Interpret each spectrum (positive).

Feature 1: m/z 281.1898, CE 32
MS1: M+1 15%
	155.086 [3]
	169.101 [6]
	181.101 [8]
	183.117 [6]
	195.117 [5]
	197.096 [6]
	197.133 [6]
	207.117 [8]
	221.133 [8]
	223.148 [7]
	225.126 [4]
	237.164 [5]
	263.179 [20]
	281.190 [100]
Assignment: Composition C20H25O+; not identified further. (p = 0.99). tR 9.8 min.
Assigned peaks: 281.190 C20H25O+ (precursor); 263.179 C20H23+ (loss of H2O); 237.164 C18H21+ (loss of C2H4O); 223.148 C17H19+ (loss of C3H6O); 221.133 C17H17+ (loss of C3H8O); 207.117 C16H15+ (loss of C4H10O); 197.133 C15H17+ (loss of C5H8O); 197.096 C14H13O+ (loss of C6H12); 195.117 C15H15+ (loss of C5H10O); 183.117 C14H15+ (loss of C6H10O); 181.101 C14H13+ (loss of C6H12O); 169.101 C13H13+ (loss of C7H12O); 155.086 C12H11+ (loss of C8H14O)

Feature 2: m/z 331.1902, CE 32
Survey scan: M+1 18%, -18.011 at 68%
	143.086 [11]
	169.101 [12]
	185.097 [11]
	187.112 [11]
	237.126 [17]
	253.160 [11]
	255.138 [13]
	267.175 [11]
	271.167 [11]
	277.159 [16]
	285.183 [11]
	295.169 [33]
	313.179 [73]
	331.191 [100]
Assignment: Composition C20H27O4+; not identified further. (p = 1.00). tR 9.7 min.
Assigned peaks: 331.191 C20H27O4+ (precursor); 313.179 C20H25O3+ (loss of H2O); 295.169 C20H23O2+ (loss of 2 H2O); 277.159 C20H21O+ (loss of 3 H2O); 267.175 C19H23O+ (loss of CH2O2 + H2O); 255.138 C17H19O2+ (loss of C3H8O2); 253.160 C18H21O+ (loss of C2H6O3); 187.112 C13H15O+ (loss of C7H12O3); 185.097 C13H13O+ (loss of C7H14O3); 169.101 C13H13+ (loss of C7H14O4); 143.086 C11H11+ (loss of C9H16O4)

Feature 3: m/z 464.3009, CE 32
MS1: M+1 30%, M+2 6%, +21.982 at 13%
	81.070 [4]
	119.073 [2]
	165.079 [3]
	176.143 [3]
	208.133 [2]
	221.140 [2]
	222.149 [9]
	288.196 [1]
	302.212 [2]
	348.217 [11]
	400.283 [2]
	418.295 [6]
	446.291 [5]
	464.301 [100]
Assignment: Composition C26H42NO6+; not identified further. (p = 0.97). tR 9.8 min.
Assigned peaks: 464.301 C26H42NO6+ (precursor); 446.291 C26H40NO5+ (loss of H2O); 418.295 C25H40NO4+ (loss of CH2O2); 348.217 C20H30NO4+ (loss of C6H12O2); 302.212 C19H28NO2+ (loss of C7H14O4); 288.196 C18H26NO2+ (loss of C8H16O4); 222.149 C13H20NO2+; 208.133 C12H18NO2+; 176.143 C12H18N+; 165.079 C9H11NO2+•; 119.073 C8H9N+•; 81.070 C6H9+

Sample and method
Organism or sample type: Homo sapiens
Mass spectrometer: Thermo Q Exactive HF-X Orbitrap
Sample: clinical group: normal semen quality; birth outcome: Not-live birth; material: seminal plasma; seminal quality: NSQ; chromatography: Reversed phase; Acquity UPLC HSS T3 C18 (100 x 2.1mm, 1.8um)
Dataset: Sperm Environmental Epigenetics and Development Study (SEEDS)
